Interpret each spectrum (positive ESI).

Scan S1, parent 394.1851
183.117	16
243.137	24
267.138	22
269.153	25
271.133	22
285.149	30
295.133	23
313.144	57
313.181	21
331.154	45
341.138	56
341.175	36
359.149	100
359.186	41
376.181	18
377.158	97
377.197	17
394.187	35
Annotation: C20H28NO7+; most likely C20H24O7 as [M+NH4]+. No structure assigned. tR 6.3 min.
Peak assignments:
394.187 = precursor
359.149 = C20H23O6+
341.138 = C20H21O5+
331.154 = C19H23O5+
313.144 = C19H21O4+
295.133 = C19H19O3+
285.149 = C18H21O3+
271.133 = C17H19O3+
269.153 = C18H21O2+
267.138 = C18H19O2+
183.117 = C14H15+

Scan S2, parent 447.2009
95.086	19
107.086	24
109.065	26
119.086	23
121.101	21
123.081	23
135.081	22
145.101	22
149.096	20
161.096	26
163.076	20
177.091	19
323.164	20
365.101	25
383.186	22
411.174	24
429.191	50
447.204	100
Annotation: C24H31O8+; most likely C24H30O8 as [M+H]+. No structure assigned. tR 6.4 min.
Peak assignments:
447.204 = precursor
429.191 = C24H29O7+
383.186 = C23H27O5+
323.164 = C21H23O3+
177.091 = C11H13O2+
163.076 = C10H11O2+
161.096 = C11H13O+
149.096 = C10H13O+
145.101 = C11H13+
123.081 = C8H11O+
121.101 = C9H13+
119.086 = C9H11+
109.065 = C7H9O+
107.086 = C8H11+
95.086 = C7H11+

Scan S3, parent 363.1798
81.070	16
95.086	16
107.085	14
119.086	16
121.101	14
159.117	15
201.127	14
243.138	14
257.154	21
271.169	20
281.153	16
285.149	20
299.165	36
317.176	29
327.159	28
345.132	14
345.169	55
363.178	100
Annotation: Not annotated. tR 6.8 min.

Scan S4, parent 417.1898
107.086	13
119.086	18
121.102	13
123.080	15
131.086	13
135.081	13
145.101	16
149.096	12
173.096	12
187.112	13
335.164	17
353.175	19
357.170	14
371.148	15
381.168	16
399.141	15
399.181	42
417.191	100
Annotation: Best ion formula, uncertain: C23H29O7+. tR 6.3 min.
Peak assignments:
417.191 = precursor
399.181 = C23H27O6+
357.170 = C21H25O5+
353.175 = C22H25O4+
335.164 = C22H23O3+
187.112 = C13H15O+
173.096 = C12H13O+
149.096 = C10H13O+
145.101 = C11H13+
131.086 = C10H11+
123.080 = C8H11O+
121.102 = C9H13+
119.086 = C9H11+
107.086 = C8H11+

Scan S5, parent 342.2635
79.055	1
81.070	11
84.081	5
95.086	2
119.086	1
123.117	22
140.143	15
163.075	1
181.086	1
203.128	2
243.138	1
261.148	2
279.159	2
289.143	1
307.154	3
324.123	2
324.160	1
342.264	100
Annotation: The ion is C19H36NO4+. Class: Fatty Acyls. tR 6.4 min.
Peak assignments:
342.264 = precursor
203.128 = C10H19O4+
181.086 = C10H13O3+
163.075 = C10H11O2+
140.143 = C9H18N+
123.117 = C9H15+
119.086 = C9H11+
95.086 = C7H11+
84.081 = C5H10N+
81.070 = C6H9+
79.055 = C6H7+

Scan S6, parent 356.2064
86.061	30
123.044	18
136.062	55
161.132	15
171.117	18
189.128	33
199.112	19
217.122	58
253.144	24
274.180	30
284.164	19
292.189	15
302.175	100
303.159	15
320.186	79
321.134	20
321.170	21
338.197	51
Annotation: The ion is C18H30NO6+. tR 6.3 min.
Peak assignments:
338.197 = C18H28NO5+
321.170 = C18H25O5+
320.186 = C18H26NO4+
303.159 = C18H23O4+
302.175 = C18H24NO3+
284.164 = C18H22NO2+
274.180 = C17H24NO2+
253.144 = C14H21O4+
189.128 = C13H17O+
171.117 = C13H15+
161.132 = C12H17+
123.044 = C7H7O2+
86.061 = C4H8NO+

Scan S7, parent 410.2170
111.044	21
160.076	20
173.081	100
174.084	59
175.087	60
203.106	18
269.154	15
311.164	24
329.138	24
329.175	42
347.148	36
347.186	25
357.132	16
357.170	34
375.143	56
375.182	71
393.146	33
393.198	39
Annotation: The ion is C21H32NO7+. tR 6.4 min.
Peak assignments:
375.182 = C21H27O6+
357.170 = C21H25O5+
347.186 = C20H27O5+
329.175 = C20H25O4+
329.138 = C19H21O5+
311.164 = C20H23O3+
269.154 = C18H21O2+
203.106 = C13H15O2+
173.081 = C8H13O4+
160.076 = C10H10NO+
111.044 = C6H7O2+

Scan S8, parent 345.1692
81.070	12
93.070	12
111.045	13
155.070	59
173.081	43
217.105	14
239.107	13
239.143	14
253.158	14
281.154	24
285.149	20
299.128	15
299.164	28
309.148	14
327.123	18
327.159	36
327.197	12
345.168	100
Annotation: No confident match or formula. tR 6.5 min.

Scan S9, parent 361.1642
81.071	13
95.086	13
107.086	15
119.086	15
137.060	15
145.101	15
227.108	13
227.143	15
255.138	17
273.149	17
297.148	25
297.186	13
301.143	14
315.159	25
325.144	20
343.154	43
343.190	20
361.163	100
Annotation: No annotation. tR 6.8 min.

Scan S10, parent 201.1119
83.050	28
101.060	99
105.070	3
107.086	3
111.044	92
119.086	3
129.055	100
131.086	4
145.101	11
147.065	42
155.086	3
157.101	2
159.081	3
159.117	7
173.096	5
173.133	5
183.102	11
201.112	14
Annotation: The ion is C10H17O4+. tR 6.5 min.
Peak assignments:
201.112 = precursor
183.102 = C10H15O3+
147.065 = C6H11O4+
129.055 = C6H9O3+
111.044 = C6H7O2+
101.060 = C5H9O2+
83.050 = C5H7O+

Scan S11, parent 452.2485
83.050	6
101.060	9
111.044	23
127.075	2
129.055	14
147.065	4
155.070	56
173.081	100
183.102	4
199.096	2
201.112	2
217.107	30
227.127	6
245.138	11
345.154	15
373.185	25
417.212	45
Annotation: C20H38NO10+; most likely C20H34O10 as [M+NH4]+. No structure assigned. tR 6.7 min.
Peak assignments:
417.212 = C20H33O9+
373.185 = C18H29O8+
245.138 = C12H21O5+
217.107 = C10H17O5+
183.102 = C10H15O3+
173.081 = C8H13O4+
155.070 = C8H11O3+
129.055 = C6H9O3+
111.044 = C6H7O2+
101.060 = C5H9O2+
83.050 = C5H7O+

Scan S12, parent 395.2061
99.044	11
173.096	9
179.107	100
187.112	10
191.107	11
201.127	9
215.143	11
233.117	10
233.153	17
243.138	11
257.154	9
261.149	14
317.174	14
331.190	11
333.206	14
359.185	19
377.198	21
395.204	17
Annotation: C21H31O7+; most likely C21H30O7 as [M+H]+. No structure assigned. tR 6.2 min.
Peak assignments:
395.204 = precursor
377.198 = C21H29O6+
359.185 = C21H27O5+
331.190 = C20H27O4+
261.149 = C16H21O3+
257.154 = C17H21O2+
243.138 = C16H19O2+
233.153 = C15H21O2+
233.117 = C14H17O3+
215.143 = C15H19O+
201.127 = C14H17O+
191.107 = C12H15O2+
187.112 = C13H15O+
179.107 = C11H15O2+
173.096 = C12H13O+
99.044 = C5H7O2+

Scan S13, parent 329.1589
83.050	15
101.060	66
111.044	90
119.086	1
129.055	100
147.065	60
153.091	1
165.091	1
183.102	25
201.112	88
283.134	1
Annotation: The ion is C16H25O7+. tR 6.5 min.
Peak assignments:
201.112 = C10H17O4+
183.102 = C10H15O3+
147.065 = C6H11O4+
129.055 = C6H9O3+
111.044 = C6H7O2+
101.060 = C5H9O2+
83.050 = C5H7O+
Ranked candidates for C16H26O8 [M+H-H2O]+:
6-[4-(5-carboxypentanoyloxy)butoxy]-6-oxohexanoic acid, O=C(O)CCCCC(=O)OCCCCOC(=O)CCCCC(=O)O: 0.27
6-[3-(5-carboxypentanoyloxy)butoxy]-6-oxohexanoic acid, CC(CCOC(=O)CCCCC(=O)O)OC(=O)CCCCC(=O)O: 0.12
CC(COC(=O)CCCCC(=O)O)COC(=O)CCCCC(=O)O: 0.12
something else: 0.49

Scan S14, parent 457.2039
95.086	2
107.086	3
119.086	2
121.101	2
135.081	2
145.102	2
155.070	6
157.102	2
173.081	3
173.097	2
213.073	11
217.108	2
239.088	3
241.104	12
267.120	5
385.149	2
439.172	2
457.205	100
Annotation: C20H34NaO10+; most likely C20H34O10 as [M+Na]+. No structure assigned. Class: Carboxylic acids and derivatives. This ion alone may not settle the call. tR 6.6 min.
Peak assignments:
457.205 = precursor
241.104 = C10H18NaO5+
217.108 = C10H17O5+
213.073 = C8H14NaO5+
173.097 = C12H13O+
173.081 = C8H13O4+
157.102 = C12H13+
155.070 = C8H11O3+
145.102 = C11H13+
121.101 = C9H13+
119.086 = C9H11+
107.086 = C8H11+
95.086 = C7H11+

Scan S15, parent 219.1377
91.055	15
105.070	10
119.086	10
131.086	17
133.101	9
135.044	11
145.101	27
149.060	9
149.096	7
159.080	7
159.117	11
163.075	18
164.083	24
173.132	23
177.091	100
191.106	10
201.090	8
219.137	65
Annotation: The ion is C14H19O2+. tR 6.9 min.
Peak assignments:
219.137 = precursor
191.106 = C12H15O2+
177.091 = C11H13O2+
173.132 = C13H17+
164.083 = C10H12O2+•
163.075 = C10H11O2+
159.117 = C12H15+
159.080 = C11H11O+
149.096 = C10H13O+
149.060 = C9H9O2+
145.101 = C11H13+
135.044 = C8H7O2+
133.101 = C10H13+
131.086 = C10H11+
119.086 = C9H11+
105.070 = C8H9+
91.055 = C7H7+

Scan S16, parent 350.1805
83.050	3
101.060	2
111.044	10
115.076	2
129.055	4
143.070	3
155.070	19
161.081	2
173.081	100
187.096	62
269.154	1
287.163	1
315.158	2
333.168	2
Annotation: C15H28NO8+; most likely C15H24O8 as [M+NH4]+. No structure assigned. tR 6.8 min.
Peak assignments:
187.096 = C9H15O4+
173.081 = C8H13O4+
155.070 = C8H11O3+
111.044 = C6H7O2+

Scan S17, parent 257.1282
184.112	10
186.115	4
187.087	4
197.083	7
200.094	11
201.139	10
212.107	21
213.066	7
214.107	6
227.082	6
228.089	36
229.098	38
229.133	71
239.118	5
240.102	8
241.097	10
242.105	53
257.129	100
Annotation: The ion is C15H17N2O2+. tR 6.3 min.
Peak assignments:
257.129 = precursor
242.105 = C14H14N2O2+•
241.097 = C14H13N2O2+
240.102 = C15H14NO2+
239.118 = C15H15N2O+
229.133 = C14H17N2O+
229.098 = C13H13N2O2+
228.089 = C13H12N2O2+•
227.082 = C13H11N2O2+
213.066 = C12H9N2O2+
212.107 = C14H14NO+
201.139 = C13H17N2+
200.094 = C12H12N2O+•
187.087 = C11H11N2O+
184.112 = C13H14N+

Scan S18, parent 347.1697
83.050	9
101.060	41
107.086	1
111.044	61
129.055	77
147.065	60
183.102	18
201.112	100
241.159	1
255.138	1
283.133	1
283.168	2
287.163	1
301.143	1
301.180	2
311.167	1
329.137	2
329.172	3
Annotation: C16H27O8+; most likely C16H26O8 as [M+H]+. No structure assigned. tR 6.6 min.
Peak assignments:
201.112 = C10H17O4+
183.102 = C10H15O3+
147.065 = C6H11O4+
129.055 = C6H9O3+
111.044 = C6H7O2+
101.060 = C5H9O2+
83.050 = C5H7O+
Ranked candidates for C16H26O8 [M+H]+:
6-[4-(5-carboxypentanoyloxy)butoxy]-6-oxohexanoic acid, O=C(O)CCCCC(=O)OCCCCOC(=O)CCCCC(=O)O: 0.46
6-[3-(5-carboxypentanoyloxy)butoxy]-6-oxohexanoic acid, CC(CCOC(=O)CCCCC(=O)O)OC(=O)CCCCC(=O)O: 0.15
CC(COC(=O)CCCCC(=O)O)COC(=O)CCCCC(=O)O: 0.05
something else: 0.34

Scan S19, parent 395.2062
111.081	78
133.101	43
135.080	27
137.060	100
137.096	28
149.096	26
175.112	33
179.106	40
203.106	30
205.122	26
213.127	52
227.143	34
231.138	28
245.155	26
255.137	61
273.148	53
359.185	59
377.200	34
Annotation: The ion is C21H31O7+. tR 6.8 min.
Peak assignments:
359.185 = C21H27O5+
273.148 = C17H21O3+
245.155 = C16H21O2+
231.138 = C15H19O2+
227.143 = C16H19O+
213.127 = C15H17O+
205.122 = C13H17O2+
203.106 = C13H15O2+
179.106 = C11H15O2+
175.112 = C12H15O+
149.096 = C10H13O+
137.096 = C9H13O+
137.060 = C8H9O2+
133.101 = C10H13+
111.081 = C7H11O+

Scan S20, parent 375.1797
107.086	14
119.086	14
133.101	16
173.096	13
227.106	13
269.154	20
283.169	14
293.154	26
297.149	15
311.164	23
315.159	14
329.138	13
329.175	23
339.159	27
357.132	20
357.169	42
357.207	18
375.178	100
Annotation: Unassigned. tR 6.6 min.

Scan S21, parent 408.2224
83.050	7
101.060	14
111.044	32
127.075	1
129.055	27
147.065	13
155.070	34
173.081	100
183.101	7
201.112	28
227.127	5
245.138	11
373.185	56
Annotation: C18H34NO9+; most likely C18H30O9 as [M+NH4]+. No structure assigned. tR 6.6 min.
Peak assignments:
245.138 = C12H21O5+
201.112 = C10H17O4+
183.101 = C10H15O3+
173.081 = C8H13O4+
155.070 = C8H11O3+
147.065 = C6H11O4+
129.055 = C6H9O3+
111.044 = C6H7O2+
101.060 = C5H9O2+
83.050 = C5H7O+
Ranked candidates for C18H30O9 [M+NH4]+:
O=C(O)CCCCC(=O)OCCCCOC(=O)CCCCC(=O)OCCO (in silico): 0.13
something else: 0.87

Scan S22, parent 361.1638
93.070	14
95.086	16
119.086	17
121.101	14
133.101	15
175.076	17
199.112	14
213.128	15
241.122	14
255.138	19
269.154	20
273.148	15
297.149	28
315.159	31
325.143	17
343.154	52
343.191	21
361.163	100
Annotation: The ion is C20H25O6+. tR 6.6 min.
Peak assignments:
361.163 = precursor
343.154 = C20H23O5+
315.159 = C19H23O4+
297.149 = C19H21O3+
269.154 = C18H21O2+
255.138 = C17H19O2+
241.122 = C16H17O2+
213.128 = C15H17O+
199.112 = C14H15O+
175.076 = C11H11O2+
133.101 = C10H13+
121.101 = C9H13+
119.086 = C9H11+
95.086 = C7H11+
93.070 = C7H9+

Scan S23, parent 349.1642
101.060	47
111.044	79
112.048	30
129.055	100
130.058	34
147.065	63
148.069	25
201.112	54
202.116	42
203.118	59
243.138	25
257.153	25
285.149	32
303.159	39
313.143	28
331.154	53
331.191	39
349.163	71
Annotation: No confident match or formula. tR 6.5 min.

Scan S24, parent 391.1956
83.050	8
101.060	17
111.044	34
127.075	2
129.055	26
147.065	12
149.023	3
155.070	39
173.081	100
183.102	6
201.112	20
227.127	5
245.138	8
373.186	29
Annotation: C18H31O9+; most likely C18H30O9 as [M+H]+. No structure assigned. tR 6.6 min.
Peak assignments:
373.186 = C18H29O8+
245.138 = C12H21O5+
227.127 = C12H19O4+
201.112 = C10H17O4+
183.102 = C10H15O3+
173.081 = C8H13O4+
155.070 = C8H11O3+
147.065 = C6H11O4+
129.055 = C6H9O3+
111.044 = C6H7O2+
101.060 = C5H9O2+
83.050 = C5H7O+

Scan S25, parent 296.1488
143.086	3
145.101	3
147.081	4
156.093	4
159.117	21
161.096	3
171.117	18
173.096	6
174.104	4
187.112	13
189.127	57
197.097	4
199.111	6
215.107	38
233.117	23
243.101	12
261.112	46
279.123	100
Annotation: Level 3: related to the [M+NH4]+ ion of Ambrosic acid, C=C(C(=O)O)C1CC2(C)C(=O)CCC23OC1CC3C, with +O -H2 (+13.9793 Da). (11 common, 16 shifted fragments) Ion C15H22NO5+, neutral C15H18O5. The formula is firmer than the structure. tR 6.6 min.
Peak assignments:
279.123 = C15H19O5+
261.112 = C15H17O4+
243.101 = C15H15O3+
233.117 = C14H17O3+
215.107 = C14H15O2+
199.111 = C14H15O+
197.097 = C14H13O+
187.112 = C13H15O+
173.096 = C12H13O+
161.096 = C11H13O+
159.117 = C12H15+
147.081 = C10H11O+
145.101 = C11H13+
143.086 = C11H11+

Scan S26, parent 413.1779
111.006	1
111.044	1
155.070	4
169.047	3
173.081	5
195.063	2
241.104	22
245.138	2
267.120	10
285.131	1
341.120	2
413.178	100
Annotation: C18H30NaO9+; most likely C18H30O9 as [M+Na]+. No structure assigned. tR 6.4 min.
Peak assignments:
413.178 = precursor
285.131 = C12H22NaO6+
267.120 = C12H20NaO5+
241.104 = C10H18NaO5+
195.063 = C8H12NaO4+
173.081 = C8H13O4+
169.047 = C6H10NaO4+
155.070 = C8H11O3+

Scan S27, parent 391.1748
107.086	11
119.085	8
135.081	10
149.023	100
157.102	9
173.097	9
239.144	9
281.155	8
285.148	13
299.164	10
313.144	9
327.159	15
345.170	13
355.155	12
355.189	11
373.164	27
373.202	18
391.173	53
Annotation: No confident match or formula. tR 6.3 min.

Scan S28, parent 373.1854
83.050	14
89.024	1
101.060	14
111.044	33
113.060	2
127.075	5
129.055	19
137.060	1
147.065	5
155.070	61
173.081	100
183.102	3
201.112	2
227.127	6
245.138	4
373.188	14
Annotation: The ion is C18H29O8+. Co-elutes with S24, which gives this ion as a fragment: possibly formed in the source. tR 6.6 min.
Peak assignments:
373.188 = precursor
245.138 = C12H21O5+
227.127 = C12H19O4+
173.081 = C8H13O4+
155.070 = C8H11O3+
147.065 = C6H11O4+
129.055 = C6H9O3+
127.075 = C7H11O2+
111.044 = C6H7O2+
101.060 = C5H9O2+
83.050 = C5H7O+

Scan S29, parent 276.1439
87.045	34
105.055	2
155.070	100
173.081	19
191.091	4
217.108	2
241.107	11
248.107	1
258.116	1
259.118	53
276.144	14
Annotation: The ion is C12H22NO6+. tR 6.8 min.
Peak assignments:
276.144 = precursor
259.118 = C12H19O6+
241.107 = C12H17O5+
173.081 = C8H13O4+
155.070 = C8H11O3+
87.045 = C4H7O2+

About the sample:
Source given for the study: environmental samples
Instrument: Q Exactive
Study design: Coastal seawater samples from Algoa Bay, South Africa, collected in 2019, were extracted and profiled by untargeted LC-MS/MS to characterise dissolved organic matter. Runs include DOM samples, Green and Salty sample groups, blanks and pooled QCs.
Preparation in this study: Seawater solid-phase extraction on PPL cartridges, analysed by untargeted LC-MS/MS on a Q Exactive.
Extract: PPL solid-phase extraction
Material: coastal sea water DOM
Dataset: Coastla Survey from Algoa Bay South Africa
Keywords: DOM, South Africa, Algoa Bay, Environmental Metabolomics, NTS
